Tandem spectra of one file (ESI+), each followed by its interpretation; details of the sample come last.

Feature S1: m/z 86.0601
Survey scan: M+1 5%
53.0026  60
56.0500  62 <C3H6N+>
57.0577  90
58.0654  94 <C3H8N+>
68.0496  120 <C4H6N+>
69.0336  910 <C4H5O+>
69.0699  285
86.0601  9999 <C4H8NO+ precursor>
Interpretation: Ion C4H8NO+, likely [M+H]+ of C4H7NO; structure open. (p = 0.94). It comes off at 4.2 min. CE 57.
Possible structures (probability): 0.12 2-Pyrrolidinone, OC1=NCCC1 as [M+H]+; 0.04 gamma-Aminobutyric acid, NCCCC(=O)O as [M+H-H2O]+; 0.84 none of these

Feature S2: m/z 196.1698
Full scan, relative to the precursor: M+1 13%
53.0388  56 <C4H5+>
55.0181  121 <C3H3O+>
55.0545  642 <C4H7+>
56.0497  121 <C3H6N+>
67.0544  625 <C5H7+>
69.0700  193 <C5H9+>
70.0652  122 <C4H8N+>
79.0543  275 <C6H7+>
81.0700  643 <C6H9+>
83.0854  152 <C6H11+>
84.0445  477 <C4H6NO+>
84.0808  150 <C5H10N+>
91.0542  196 <C7H7+>
93.0701  159 <C7H9+>
95.0856  486 <C7H11+>
97.0650  75 <C6H9O+>
98.0602  64 <C5H8NO+>
107.0857  67 <C8H11+>
119.0855  85 <C9H11+>
149.1330  91 <C11H17+>
161.1320  65 <C12H17+>
196.1698  9999 <C12H22NO+ precursor>
Interpretation: Ion C12H22NO+, likely [M+H]+ of C12H21NO; structure open. (p = 0.75). It comes off at 4.3 min. CE 57.
Possible structures for C12H21NO [M+H]+ (probability): 0.16 5-[(E)-oct-1-enyl]pyrrolidin-2-one, CCCCCCC=CC1CCC(=O)N1; 0.84 none of these

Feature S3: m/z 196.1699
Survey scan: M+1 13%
53.0388  67 <C4H5+>
55.0180  101 <C3H3O+>
55.0545  601 <C4H7+>
56.0497  105 <C3H6N+>
67.0545  570 <C5H7+>
69.0700  237 <C5H9+>
70.0655  98 <C4H8N+>
79.0544  181 <C6H7+>
81.0700  523 <C6H9+>
83.0856  111 <C6H11+>
84.0446  359 <C4H6NO+>
84.0808  122 <C5H10N+>
91.0544  130 <C7H7+>
93.0700  114 <C7H9+>
95.0857  370 <C7H11+>
98.0602  64 <C5H8NO+>
107.0851  56 <C8H11+>
119.0856  96 <C9H11+>
178.1600  68 <C12H20N+>
196.1699  9999 <C12H22NO+ precursor>
Interpretation: Ion C12H22NO+, likely [M+H]+ of C12H21NO; structure open. (p = 0.75). It comes off at 4.0 min. CE 57.
Possible structures for C12H21NO [M+H]+ (probability): 0.16 5-[(E)-oct-1-enyl]pyrrolidin-2-one, CCCCCCC=CC1CCC(=O)N1; 0.84 none of these

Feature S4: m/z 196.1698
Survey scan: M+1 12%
53.0388  58 <C4H5+>
55.0180  72 <C3H3O+>
55.0546  421 <C4H7+>
56.0498  76 <C3H6N+>
67.0545  500 <C5H7+>
69.0702  165 <C5H9+>
70.0651  94 <C4H8N+>
79.0543  154 <C6H7+>
81.0700  420 <C6H9+>
83.0855  107 <C6H11+>
84.0445  341 <C4H6NO+>
84.0808  84 <C5H10N+>
91.0543  88 <C7H7+>
93.0699  111 <C7H9+>
95.0858  324 <C7H11+>
98.0965  56 <C6H12N+>
109.1012  57 <C8H13+>
178.1593  84 <C12H20N+>
196.1699  9999 <C12H22NO+ precursor>
Interpretation: Ion C12H22NO+, likely [M+H]+ of C12H21NO; structure open. (p = 0.75). It comes off at 4.3 min. CE 57.
Possible structures for C12H21NO [M+H]+ (probability): 0.17 5-[(E)-oct-1-enyl]pyrrolidin-2-one, CCCCCCC=CC1CCC(=O)N1; 0.83 none of these

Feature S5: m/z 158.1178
50.0155  597
51.0233  1209 <C4H3+>
53.0389  6733 <C4H5+>
55.0181  340
56.0498  354
77.0387  1774 <C6H5+>
81.0336  746 <C5H5O+>
95.0493  9999 <C6H7O+>
105.0449  3635
112.1123  795 <C7H14N+>
141.0007  5092
Interpretation: Ion formula C8H16NO2+; adduct and structure open. (p = 0.98). It comes off at 4.2 min. CE 57.

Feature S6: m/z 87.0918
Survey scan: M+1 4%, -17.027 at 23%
59.0607  308 <C2H7N2+>
70.0653  4028 <C4H8N+>
87.0918  9999 <C4H11N2+ precursor>
Interpretation: Ion C4H11N2+, likely [M+H]+ of C4H10N2; structure open. (p = 0.97). It comes off at 4.4 min. CE 57.
Possible structures for C4H10N2 [M+H]+ (probability): 0.15 Piperazine, C1CNCCN1; 0.09 pyrrolidin-3-amine, NC1CCNC1; 0.05 butanimidamide, CCCC(=N)N; 0.71 none of these

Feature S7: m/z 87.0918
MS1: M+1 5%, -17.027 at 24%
59.0606  374 <C2H7N2+>
70.0653  4487 <C4H8N+>
87.0918  9999 <C4H11N2+ precursor>
Interpretation: Ion C4H11N2+, likely [M+H]+ of C4H10N2; structure open. (p = 0.95). It comes off at 4.2 min. CE 57.
Possible structures for C4H10N2 [M+H]+ (probability): 0.35 Piperazine, C1CNCCN1; 0.20 pyrrolidin-3-amine, NC1CCNC1; 0.45 none of these

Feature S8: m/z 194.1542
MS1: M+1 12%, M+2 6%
53.0388  61 <C4H5+>
55.0183  108 <C3H3O+>
55.0545  150 <C4H7+>
56.0497  88 <C3H6N+>
67.0544  347 <C5H7+>
69.0699  59 <C5H9+>
70.0653  335 <C4H8N+>
79.0543  310 <C6H7+>
81.0700  322 <C6H9+>
84.0446  158 <C4H6NO+>
84.0809  198 <C5H10N+>
91.0541  175 <C7H7+>
93.0700  218 <C7H9+>
95.0491  91 <C6H7O+>
95.0857  114 <C7H11+>
96.0808  60 <C6H10N+>
98.0601  213 <C5H8NO+>
98.0967  69 <C6H12N+>
105.0700  52 <C8H9+>
107.0856  61 <C8H11+>
176.1440  61 <C12H18N+>
194.1542  9999 <C12H20NO+ precursor>
Interpretation: Ion C12H20NO+, likely [M+H]+ of C12H19NO; structure open. (p = 0.86). It comes off at 4.3 min. CE 57.
Possible structures for C12H19NO [M+H]+ (probability): 0.15 1-azatricyclo[7.3.1.05,13]tridecan-2-one, O=C1CCC2CCCC3CCCN1C32; 0.06 4-methyl-9-azatricyclo[7.3.0.03,5]dodecan-8-one, CC1C2CCC(=O)N3CCCC3CC12; 0.05 C=CCC1CCCC(=O)N2CCCC12; 0.74 none of these

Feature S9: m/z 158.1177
50.0154  516
51.0232  1390 <C4H3+>
53.0389  6957 <C4H5+>
55.0181  353
77.0387  1706 <C6H5+>
81.0337  766 <C5H5O+>
95.0493  9999 <C6H7O+>
105.0449  3669
112.1121  574 <C7H14N+>
141.0006  4624
Interpretation: Ion formula C8H16NO2+; adduct and structure open. (p = 0.98). It comes off at 4.4 min. CE 57.

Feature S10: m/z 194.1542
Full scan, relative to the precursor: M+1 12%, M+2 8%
53.0388  62 <C4H5+>
55.0181  139 <C3H3O+>
55.0547  131 <C4H7+>
56.0496  107 <C3H6N+>
67.0544  341 <C5H7+>
69.0698  61 <C5H9+>
70.0653  401 <C4H8N+>
79.0543  266 <C6H7+>
81.0700  334 <C6H9+>
84.0444  186 <C4H6NO+>
84.0809  175 <C5H10N+>
91.0541  161 <C7H7+>
93.0702  214 <C7H9+>
95.0491  65 <C6H7O+>
95.0859  130 <C7H11+>
96.0806  55 <C6H10N+>
98.0600  238 <C5H8NO+>
105.0699  59 <C8H9+>
107.0854  69 <C8H11+>
110.0964  54 <C7H12N+>
176.1435  88 <C12H18N+>
194.1542  9999 <C12H20NO+ precursor>
Interpretation: Ion C12H20NO+, likely [M+H]+ of C12H19NO; structure open. (p = 0.86). It comes off at 4.4 min. CE 57.
Possible structures for C12H19NO [M+H]+ (probability): 0.15 1-azatricyclo[7.3.1.05,13]tridecan-2-one, O=C1CCC2CCCC3CCCN1C32; 0.06 4-methyl-9-azatricyclo[7.3.0.03,5]dodecan-8-one, CC1C2CCC(=O)N3CCCC3CC12; 0.05 C=CCC1CCCC(=O)N2CCCC12; 0.74 none of these

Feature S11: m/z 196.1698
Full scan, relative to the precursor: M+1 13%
53.0390  93 <C4H5+>
55.0182  100 <C3H3O+>
55.0546  753 <C4H7+>
56.0497  117 <C3H6N+>
67.0544  701 <C5H7+>
69.0701  268 <C5H9+>
70.0653  115 <C4H8N+>
79.0543  333 <C6H7+>
81.0700  580 <C6H9+>
83.0855  143 <C6H11+>
84.0445  372 <C4H6NO+>
84.0809  117 <C5H10N+>
91.0543  127 <C7H7+>
93.0702  143 <C7H9+>
95.0857  463 <C7H11+>
97.0648  87 <C6H9O+>
97.1011  60 <C7H13+>
98.0962  64 <C6H12N+>
105.0700  63 <C8H9+>
119.0859  112 <C9H11+>
179.1435  68 <C12H19O+>
196.1699  9999 <C12H22NO+ precursor>
Interpretation: Ion C12H22NO+, likely [M+H]+ of C12H21NO; structure open. (p = 0.75). It comes off at 4.4 min. CE 57.
Possible structures for C12H21NO [M+H]+ (probability): 0.16 5-[(E)-oct-1-enyl]pyrrolidin-2-one, CCCCCCC=CC1CCC(=O)N1; 0.84 none of these

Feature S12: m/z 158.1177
50.0154  506
51.0233  965 <C4H3+>
53.0389  6757 <C4H5+>
55.0181  414 <C3H3O+>
56.0498  431 <C3H6N+>
77.0387  1825 <C6H5+>
81.0336  782 <C5H5O+>
86.0965  350
95.0492  9999 <C6H7O+>
105.0449  3642
112.1122  737 <C7H14N+>
141.0006  4711
Interpretation: Ion formula C8H16NO2+; adduct and structure open. (p = 0.98). It comes off at 4.3 min. CE 57.

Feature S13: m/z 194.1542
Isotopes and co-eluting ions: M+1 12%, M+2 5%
53.0388  81 <C4H5+>
55.0182  157 <C3H3O+>
55.0545  184 <C4H7+>
56.0497  89 <C3H6N+>
67.0544  393 <C5H7+>
69.0698  66 <C5H9+>
70.0653  412 <C4H8N+>
79.0543  298 <C6H7+>
81.0700  340 <C6H9+>
84.0446  153 <C4H6NO+>
84.0810  199 <C5H10N+>
91.0543  185 <C7H7+>
93.0701  210 <C7H9+>
95.0492  74 <C6H7O+>
95.0854  173 <C7H11+>
98.0601  213 <C5H8NO+>
98.0965  60 <C6H12N+>
107.0856  70 <C8H11+>
138.0918  55 <C8H12NO+>
159.1174  60 <C12H15+>
192.1386  53
194.1542  9999 <C12H20NO+ precursor>
Interpretation: Ion C12H20NO+, likely [M+H]+ of C12H19NO; structure open. (p = 0.86). It comes off at 4.5 min. CE 57.
Possible structures for C12H19NO [M+H]+ (probability): 0.15 1-azatricyclo[7.3.1.05,13]tridecan-2-one, O=C1CCC2CCCC3CCCN1C32; 0.06 4-methyl-9-azatricyclo[7.3.0.03,5]dodecan-8-one, CC1C2CCC(=O)N3CCCC3CC12; 0.05 C=CCC1CCCC(=O)N2CCCC12; 0.74 none of these

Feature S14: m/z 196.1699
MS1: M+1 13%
53.0389  71 <C4H5+>
55.0181  91 <C3H3O+>
55.0545  540 <C4H7+>
56.0497  87 <C3H6N+>
67.0544  420 <C5H7+>
69.0701  207 <C5H9+>
70.0653  130 <C4H8N+>
79.0545  180 <C6H7+>
81.0701  486 <C6H9+>
83.0855  113 <C6H11+>
84.0446  357 <C4H6NO+>
84.0808  87 <C5H10N+>
91.0543  72 <C7H7+>
93.0700  119 <C7H9+>
95.0857  399 <C7H11+>
97.0646  59 <C6H9O+>
98.0966  52 <C6H12N+>
119.0854  58 <C9H11+>
133.1008  51 <C10H13+>
149.1321  57 <C11H17+>
178.1589  73 <C12H20N+>
196.1699  9999 <C12H22NO+ precursor>
Interpretation: Ion C12H22NO+, likely [M+H]+ of C12H21NO; structure open. (p = 0.75). It comes off at 4.1 min. CE 57.
Possible structures for C12H21NO [M+H]+ (probability): 0.16 5-[(E)-oct-1-enyl]pyrrolidin-2-one, CCCCCCC=CC1CCC(=O)N1; 0.84 none of these

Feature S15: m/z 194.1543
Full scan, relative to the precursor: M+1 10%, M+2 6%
53.0388  60 <C4H5+>
55.0182  156 <C3H3O+>
55.0545  182 <C4H7+>
56.0497  119 <C3H6N+>
67.0544  442 <C5H7+>
69.0700  88 <C5H9+>
70.0653  451 <C4H8N+>
79.0544  324 <C6H7+>
81.0700  379 <C6H9+>
84.0444  202 <C4H6NO+>
84.0810  191 <C5H10N+>
91.0543  205 <C7H7+>
93.0700  220 <C7H9+>
95.0493  117 <C6H7O+>
95.0859  170 <C7H11+>
96.0806  93 <C6H10N+>
98.0602  273 <C5H8NO+>
105.0700  53 <C8H9+>
107.0856  82 <C8H11+>
131.0855  53 <C10H11+>
176.1436  76 <C12H18N+>
194.1542  9999 <C12H20NO+ precursor>
Interpretation: Ion C12H20NO+, likely [M+H]+ of C12H19NO; structure open. (p = 0.86). It comes off at 4.2 min. CE 57.
Possible structures for C12H19NO [M+H]+ (probability): 0.15 1-azatricyclo[7.3.1.05,13]tridecan-2-one, O=C1CCC2CCCC3CCCN1C32; 0.06 4-methyl-9-azatricyclo[7.3.0.03,5]dodecan-8-one, CC1C2CCC(=O)N3CCCC3CC12; 0.05 C=CCC1CCCC(=O)N2CCCC12; 0.74 none of these

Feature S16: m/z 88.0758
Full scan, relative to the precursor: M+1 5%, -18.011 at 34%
58.0654  469 <C3H8N+>
60.0447  5239 <C2H6NO+>
60.0810  829 <C3H10N+>
70.0653  949 <C4H8N+>
70.9419  234
72.9983  303
86.0065  271
88.0758  9999 <C4H10NO+ precursor>
Interpretation: Ion C4H10NO+, likely [M+H]+ of C4H9NO; structure open. (p = 0.95). It comes off at 4.0 min. CE 57.
Possible structures for C4H9NO [M+H]+ (probability): 0.49 N-ethylacetamide, CCNC(C)=O; 0.51 none of these

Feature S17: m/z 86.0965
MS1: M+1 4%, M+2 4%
56.0500  1421 <C3H6N+>
57.0576  1726
58.0654  901 <C3H8N+>
69.0333  1217
69.0701  4067 <C5H9+>
71.0104  519
86.0966  9999 <C5H12N+ precursor>
Interpretation: Ion formula C5H12N+; adduct and structure open. (p = 1.00). It comes off at 4.1 min. CE 57.

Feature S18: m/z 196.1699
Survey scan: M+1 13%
53.0388  65 <C4H5+>
55.0181  83 <C3H3O+>
55.0545  373 <C4H7+>
56.0497  64 <C3H6N+>
67.0544  363 <C5H7+>
69.0701  218 <C5H9+>
70.0652  97 <C4H8N+>
79.0543  181 <C6H7+>
81.0701  367 <C6H9+>
83.0854  98 <C6H11+>
84.0445  343 <C4H6NO+>
84.0809  75 <C5H10N+>
91.0545  62 <C7H7+>
93.0699  97 <C7H9+>
95.0856  381 <C7H11+>
119.0858  76 <C9H11+>
133.1017  62 <C10H13+>
149.1332  66 <C11H17+>
161.1327  58 <C12H17+>
178.1593  55 <C12H20N+>
196.1698  9999 <C12H22NO+ precursor>
Interpretation: Ion formula C12H22NO+; adduct and structure open. (p = 1.00). It comes off at 4.5 min. CE 57.

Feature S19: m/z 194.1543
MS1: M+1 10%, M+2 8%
53.0389  58 <C4H5+>
55.0182  98 <C3H3O+>
55.0546  161 <C4H7+>
56.0497  79 <C3H6N+>
67.0545  353 <C5H7+>
69.0701  77 <C5H9+>
70.0653  375 <C4H8N+>
79.0544  244 <C6H7+>
81.0700  275 <C6H9+>
84.0443  169 <C4H6NO+>
84.0811  165 <C5H10N+>
91.0543  145 <C7H7+>
93.0700  183 <C7H9+>
95.0491  87 <C6H7O+>
95.0856  104 <C7H11+>
96.0808  55 <C6H10N+>
98.0602  242 <C5H8NO+>
107.0857  66 <C8H11+>
110.0965  77 <C7H12N+>
176.1435  56 <C12H18N+>
194.1542  9999 <C12H20NO+ precursor>
Interpretation: Ion C12H20NO+, likely [M+H]+ of C12H19NO; structure open. (p = 0.86). It comes off at 4.1 min. CE 57.
Possible structures for C12H19NO [M+H]+ (probability): 0.15 1-azatricyclo[7.3.1.05,13]tridecan-2-one, O=C1CCC2CCCC3CCCN1C32; 0.06 4-methyl-9-azatricyclo[7.3.0.03,5]dodecan-8-one, CC1C2CCC(=O)N3CCCC3CC12; 0.05 C=CCC1CCCC(=O)N2CCCC12; 0.74 none of these

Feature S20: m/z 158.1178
50.0154  585
51.0233  1175 <C4H3+>
53.0389  6835 <C4H5+>
55.0181  349
56.0498  358
77.0387  1844 <C6H5+>
81.0336  785 <C5H5O+>
86.0964  300
95.0493  9999 <C6H7O+>
105.0449  3654
112.1122  680 <C7H14N+>
141.0007  4148
Interpretation: Ion formula C8H16NO2+; adduct and structure open. (p = 0.98). It comes off at 4.5 min. CE 57.

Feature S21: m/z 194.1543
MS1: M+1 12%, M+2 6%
53.0388  65 <C4H5+>
55.0181  107 <C3H3O+>
55.0546  132 <C4H7+>
56.0496  94 <C3H6N+>
67.0545  341 <C5H7+>
69.0700  60 <C5H9+>
70.0653  355 <C4H8N+>
79.0544  262 <C6H7+>
81.0701  276 <C6H9+>
84.0445  169 <C4H6NO+>
84.0810  152 <C5H10N+>
91.0544  198 <C7H7+>
93.0701  198 <C7H9+>
95.0493  105 <C6H7O+>
95.0857  105 <C7H11+>
96.0808  78 <C6H10N+>
98.0601  238 <C5H8NO+>
105.0699  68 <C8H9+>
107.0852  65 <C8H11+>
110.0966  61 <C7H12N+>
176.1436  63 <C12H18N+>
194.1543  9999 <C12H20NO+ precursor>
Interpretation: Ion C12H20NO+, likely [M+H]+ of C12H19NO; structure open. (p = 0.86). It comes off at 4.1 min. CE 57.
Possible structures for C12H19NO [M+H]+ (probability): 0.15 1-azatricyclo[7.3.1.05,13]tridecan-2-one, O=C1CCC2CCCC3CCCN1C32; 0.06 4-methyl-9-azatricyclo[7.3.0.03,5]dodecan-8-one, CC1C2CCC(=O)N3CCCC3CC12; 0.05 C=CCC1CCCC(=O)N2CCCC12; 0.74 none of these

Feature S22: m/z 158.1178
50.0154  441
51.0232  974 <C4H3+>
53.0389  7050 <C4H5+>
55.0181  406 <C3H3O+>
56.0497  324
77.0387  1572 <C6H5+>
81.0336  698 <C5H5O+>
95.0492  9999 <C6H7O+>
105.0449  3664
112.1122  693 <C7H14N+>
141.0006  4585
Interpretation: Ion formula C8H16NO2+; adduct and structure open. (p = 0.98). It comes off at 4.1 min. CE 57.

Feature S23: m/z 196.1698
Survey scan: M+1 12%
53.0388  110 <C4H5+>
55.0181  153 <C3H3O+>
55.0545  737 <C4H7+>
56.0497  151 <C3H6N+>
67.0545  908 <C5H7+>
69.0700  381 <C5H9+>
70.0650  129 <C4H8N+>
79.0544  413 <C6H7+>
81.0700  658 <C6H9+>
83.0856  111 <C6H11+>
84.0445  374 <C4H6NO+>
84.0808  139 <C5H10N+>
91.0543  195 <C7H7+>
93.0698  197 <C7H9+>
95.0857  486 <C7H11+>
98.0965  59 <C6H12N+>
105.0702  72 <C8H9+>
119.0858  85 <C9H11+>
149.1324  80 <C11H17+>
161.1323  78 <C12H17+>
178.1602  67 <C12H20N+>
196.1699  9999 <C12H22NO+ precursor>
Interpretation: Ion C12H22NO+, likely [M+H]+ of C12H21NO; structure open. (p = 0.74). It comes off at 4.2 min. CE 57.
Possible structures for C12H21NO [M+H]+ (probability): 0.16 5-[(E)-oct-1-enyl]pyrrolidin-2-one, CCCCCCC=CC1CCC(=O)N1; 0.84 none of these

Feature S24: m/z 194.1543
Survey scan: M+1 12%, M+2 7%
53.0390  66 <C4H5+>
55.0181  113 <C3H3O+>
55.0545  193 <C4H7+>
56.0497  106 <C3H6N+>
67.0544  424 <C5H7+>
69.0701  65 <C5H9+>
70.0654  414 <C4H8N+>
79.0544  297 <C6H7+>
81.0701  394 <C6H9+>
82.0652  72 <C5H8N+>
84.0446  209 <C4H6NO+>
84.0810  204 <C5H10N+>
91.0545  200 <C7H7+>
93.0701  201 <C7H9+>
95.0492  89 <C6H7O+>
95.0856  182 <C7H11+>
97.0652  73 <C6H9O+>
98.0603  281 <C5H8NO+>
105.0700  57 <C8H9+>
110.0966  65 <C7H12N+>
176.1435  97 <C12H18N+>
194.1543  9999 <C12H20NO+ precursor>
Interpretation: Ion C12H20NO+, likely [M+H]+ of C12H19NO; structure open. (p = 0.86). It comes off at 4.5 min. CE 57.
Possible structures for C12H19NO [M+H]+ (probability): 0.15 1-azatricyclo[7.3.1.05,13]tridecan-2-one, O=C1CCC2CCCC3CCCN1C32; 0.06 4-methyl-9-azatricyclo[7.3.0.03,5]dodecan-8-one, CC1C2CCC(=O)N3CCCC3CC12; 0.05 C=CCC1CCCC(=O)N2CCCC12; 0.74 none of these

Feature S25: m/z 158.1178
50.0154  445
51.0232  1310 <C4H3+>
53.0389  6835 <C4H5+>
55.0182  371
56.0497  370
77.0387  1618 <C6H5+>
81.0336  776 <C5H5O+>
95.0493  9999 <C6H7O+>
105.0449  3620
112.1122  652 <C7H14N+>
141.0006  4587
Interpretation: Ion formula C8H16NO2+; adduct and structure open. (p = 0.98). It comes off at 4.1 min. CE 57.

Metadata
Organism listed for the study: Eggerthella lenta
Instrument: Thermo Q Exactive HF hybrid Orbitrap
Sample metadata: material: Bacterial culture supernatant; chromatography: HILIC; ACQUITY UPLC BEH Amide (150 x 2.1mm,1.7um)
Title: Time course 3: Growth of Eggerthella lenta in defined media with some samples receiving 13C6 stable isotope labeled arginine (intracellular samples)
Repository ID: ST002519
